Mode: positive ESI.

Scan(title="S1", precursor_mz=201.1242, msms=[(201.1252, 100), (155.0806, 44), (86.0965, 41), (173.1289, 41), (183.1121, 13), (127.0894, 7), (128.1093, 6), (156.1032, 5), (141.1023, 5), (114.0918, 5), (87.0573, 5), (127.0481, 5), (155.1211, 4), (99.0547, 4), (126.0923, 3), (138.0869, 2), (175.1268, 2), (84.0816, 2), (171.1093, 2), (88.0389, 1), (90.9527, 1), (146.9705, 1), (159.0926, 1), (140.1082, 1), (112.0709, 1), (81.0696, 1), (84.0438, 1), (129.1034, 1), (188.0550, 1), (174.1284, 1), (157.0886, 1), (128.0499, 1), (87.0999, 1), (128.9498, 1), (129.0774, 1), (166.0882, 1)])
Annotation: Unknown. RT = 1.0 min

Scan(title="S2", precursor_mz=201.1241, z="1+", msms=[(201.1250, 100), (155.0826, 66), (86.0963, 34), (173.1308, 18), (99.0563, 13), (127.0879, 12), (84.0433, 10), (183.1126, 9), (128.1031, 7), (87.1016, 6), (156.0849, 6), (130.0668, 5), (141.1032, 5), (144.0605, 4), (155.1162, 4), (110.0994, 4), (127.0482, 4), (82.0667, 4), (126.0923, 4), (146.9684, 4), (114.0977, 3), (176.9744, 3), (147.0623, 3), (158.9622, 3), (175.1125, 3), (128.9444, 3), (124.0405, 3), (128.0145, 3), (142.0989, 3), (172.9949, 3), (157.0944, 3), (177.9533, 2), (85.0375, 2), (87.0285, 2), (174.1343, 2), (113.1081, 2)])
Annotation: C9H17N2O3+; most likely C9H16N2O3 as [M+H]+. No structure assigned. Class: Carboxylic acids and derivatives. RT = 1.0 min.
Peak assignments: 201.1250 precursor | 183.1126 C9H15N2O2+ (loss of H2O) | 155.1162 C8H15N2O+ (loss of CH2O2) | 155.0826 C7H11N2O2+ (loss of C2H6O) | 141.1032 C7H13N2O+ (loss of C2H4O2) | 127.0879 C6H11N2O+ (loss of C3H6O2) | 127.0482 C5H7N2O2+ (loss of C4H10O) | 126.0923 C7H12NO+ (loss of C2H5NO2) | 124.0405 C6H6NO2+ (loss of C3H11NO) | 99.0563 C4H7N2O+ | 86.0963 C5H12N+ | 84.0433 C4H6NO+
Possible structures for C9H16N2O3 [M+H]+ (probability): CC(C)CC1N=C(O)C(CO)N=C1O, p=0.32 | Cyclo-(Ile-Ser), CCC(C)C1NC(=O)C(CO)NC1=O, p=0.15 | 1,3-diethyl-6-(hydroxymethyl)piperazine-2,5-dione, CCC1NC(=O)C(CO)N(CC)C1=O, p=0.06 | none of these, p=0.47

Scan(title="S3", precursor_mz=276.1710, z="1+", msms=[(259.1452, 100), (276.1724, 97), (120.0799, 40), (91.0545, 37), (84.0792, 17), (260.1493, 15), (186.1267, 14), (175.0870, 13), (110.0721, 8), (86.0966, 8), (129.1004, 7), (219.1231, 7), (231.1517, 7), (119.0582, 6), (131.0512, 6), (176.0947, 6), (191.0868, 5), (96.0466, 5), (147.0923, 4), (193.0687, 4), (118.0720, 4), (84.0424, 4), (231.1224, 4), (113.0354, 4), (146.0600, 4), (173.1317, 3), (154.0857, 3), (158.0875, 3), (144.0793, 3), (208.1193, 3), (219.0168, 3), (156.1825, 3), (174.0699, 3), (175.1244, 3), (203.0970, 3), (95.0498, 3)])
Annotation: The ion is C15H22N3O2+. Class: Carboxylic acids and derivatives. RT = 1.0 min.
Peak assignments: 276.1724 precursor | 259.1452 C15H19N2O2+ (loss of NH3) | 186.1267 C13H16N+ (loss of C2H6N2O2) | 175.0870 C10H11N2O+ | 147.0923 C9H11N2+ | 129.1004 C6H13N2O+ | 120.0799 C8H10N+ | 91.0545 C7H7+ | 86.0966 C5H12N+ | 84.0792 C5H10N+
Possible structures for C15H21N3O2 [M+H]+ (probability): 3-(4-aminobutyl)-6-benzylpiperazine-2,5-dione, NCCCCC1NC(=O)C(Cc2ccccc2)NC1=O, p=0.41 | none of these, p=0.59

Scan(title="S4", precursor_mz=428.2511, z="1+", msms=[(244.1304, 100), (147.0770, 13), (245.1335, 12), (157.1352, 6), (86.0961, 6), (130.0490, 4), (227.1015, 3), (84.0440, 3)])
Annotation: C19H34N5O6+; most likely C19H33N5O6 as [M+H]+. No structure assigned. Class: Polypeptides. RT = 1.1 min.
Peak assignments: 147.0770 C5H11N2O3+ | 130.0490 C5H8NO3+ | 86.0961 C5H12N+
Possible structures for C19H33N5O6 [M+H]+ (probability): CCC(C)C(NC(=O)C(C)N)C(=O)N1CCCC1C(=O)NC(CCC(N)=O)C(=O)O (in silico), p=0.14 | CC(C)CC(NC(=O)C(C)N)C(=O)N1CCCC1C(=O)NC(CCC(N)=O)C(=O)O (in silico), p=0.09 | none of these, p=0.77

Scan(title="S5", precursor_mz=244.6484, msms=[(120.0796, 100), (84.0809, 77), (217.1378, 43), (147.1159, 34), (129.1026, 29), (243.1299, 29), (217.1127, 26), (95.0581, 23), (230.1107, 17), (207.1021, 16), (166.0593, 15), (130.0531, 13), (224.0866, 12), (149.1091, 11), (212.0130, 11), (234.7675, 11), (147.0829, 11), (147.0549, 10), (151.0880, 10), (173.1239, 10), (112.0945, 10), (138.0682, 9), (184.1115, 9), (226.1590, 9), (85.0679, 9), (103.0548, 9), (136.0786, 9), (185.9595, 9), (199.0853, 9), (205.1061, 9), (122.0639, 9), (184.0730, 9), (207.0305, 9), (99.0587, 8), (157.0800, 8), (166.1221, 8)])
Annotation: Unassigned. RT = 1.1 min

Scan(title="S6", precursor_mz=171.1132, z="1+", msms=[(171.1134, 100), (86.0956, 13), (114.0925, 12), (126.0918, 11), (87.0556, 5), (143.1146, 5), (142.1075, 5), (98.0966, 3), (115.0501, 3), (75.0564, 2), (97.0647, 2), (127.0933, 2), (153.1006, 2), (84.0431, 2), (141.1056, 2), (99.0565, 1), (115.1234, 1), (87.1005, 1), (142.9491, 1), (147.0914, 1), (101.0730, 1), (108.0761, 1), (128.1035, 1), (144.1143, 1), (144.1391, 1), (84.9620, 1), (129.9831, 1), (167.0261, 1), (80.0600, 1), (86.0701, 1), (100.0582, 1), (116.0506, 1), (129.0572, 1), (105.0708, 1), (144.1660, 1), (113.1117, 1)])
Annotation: C8H15N2O2+; most likely C8H14N2O2 as [M+H]+. No structure assigned. Class: Carboxylic acids and derivatives. RT = 1.1 min.
Peak assignments: 171.1134 precursor | 153.1006 C8H13N2O+ (loss of H2O) | 126.0918 C7H12NO+ (loss of CH3NO) | 115.1234 C6H15N2+ (loss of C2O2) | 115.0501 C4H7N2O2+ (loss of C4H8) | 114.0925 C6H12NO+ (loss of C2H3NO) | 99.0565 C4H7N2O+ (loss of C4H8O) | 98.0966 C6H12N+ (loss of C2H3NO2) | 97.0647 C6H9O+ (loss of C2H6N2O) | 87.0556 C3H7N2O+ (loss of C5H8O) | 86.0956 C5H12N+ (loss of C3H3NO2) | 84.0431 C4H6NO+ (loss of C4H9NO) | 75.0564 C2H7N2O+ (loss of C6H8O)
Possible structures for C8H14N2O2 [M+H]+ (probability): 3-(2-methylpropyl)piperazine-2,5-dione, CC(C)CC1NC(=O)CNC1=O, p=0.19 | CCC(C)C1NC(=O)CNC1=O, p=0.15 | none of these, p=0.66

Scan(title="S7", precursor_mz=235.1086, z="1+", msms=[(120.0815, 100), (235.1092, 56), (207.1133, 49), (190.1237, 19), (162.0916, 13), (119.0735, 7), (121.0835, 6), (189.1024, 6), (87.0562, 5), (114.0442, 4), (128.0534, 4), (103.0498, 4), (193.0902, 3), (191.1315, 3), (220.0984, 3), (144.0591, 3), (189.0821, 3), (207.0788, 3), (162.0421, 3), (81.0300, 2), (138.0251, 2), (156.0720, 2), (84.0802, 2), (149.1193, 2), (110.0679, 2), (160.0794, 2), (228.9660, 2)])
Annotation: The ion is C12H15N2O3+. Class: Carboxylic acids and derivatives. RT = 1.1 min.
Peak assignments: 235.1092 precursor | 207.1133 C11H15N2O2+ (loss of CO) | 189.1024 C11H13N2O+ (loss of CH2O2) | 162.0916 C10H12NO+ (loss of C2H3NO2) | 120.0815 C8H10N+ | 87.0562 C3H7N2O+

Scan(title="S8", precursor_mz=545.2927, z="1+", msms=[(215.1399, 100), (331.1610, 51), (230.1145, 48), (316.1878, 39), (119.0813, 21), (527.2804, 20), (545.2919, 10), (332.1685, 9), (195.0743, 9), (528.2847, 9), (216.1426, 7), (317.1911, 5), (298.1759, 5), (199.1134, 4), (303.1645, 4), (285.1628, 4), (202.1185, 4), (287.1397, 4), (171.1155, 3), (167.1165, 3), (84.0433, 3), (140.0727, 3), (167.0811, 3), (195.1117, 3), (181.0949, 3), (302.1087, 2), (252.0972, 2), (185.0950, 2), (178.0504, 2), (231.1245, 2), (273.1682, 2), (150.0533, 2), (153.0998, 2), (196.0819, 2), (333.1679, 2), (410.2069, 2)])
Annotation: C23H41N6O9+; most likely C23H40N6O9 as [M+H]+. No structure assigned. Class: Carboxylic acids and derivatives. RT = 1.2 min.
Peak assignments: 545.2919 precursor | 527.2804 C23H39N6O8+ (loss of H2O) | 331.1610 C13H23N4O6+ | 298.1759 C14H24N3O4+ | 215.1399 C10H19N2O3+ | 119.0813 C4H11N2O2+
Possible structures for C23H40N6O9 [M+H]+ (probability): CC(C)C(NC(=O)C1CCCN1C(=O)C(NC(=O)C(CCC(N)=O)NC(=O)C(N)C(C)O)C(C)O)C(=O)O (in silico), p=0.22 | none of these, p=0.78

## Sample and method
Study organism: Escherichia coli
Mass spectrometer: maXis 4G
Extract: solid-phase extraction, methanol eluate
Material: culture supernatant
Medium: tryptic soy broth
Project: AMG Bloom Attack
Repository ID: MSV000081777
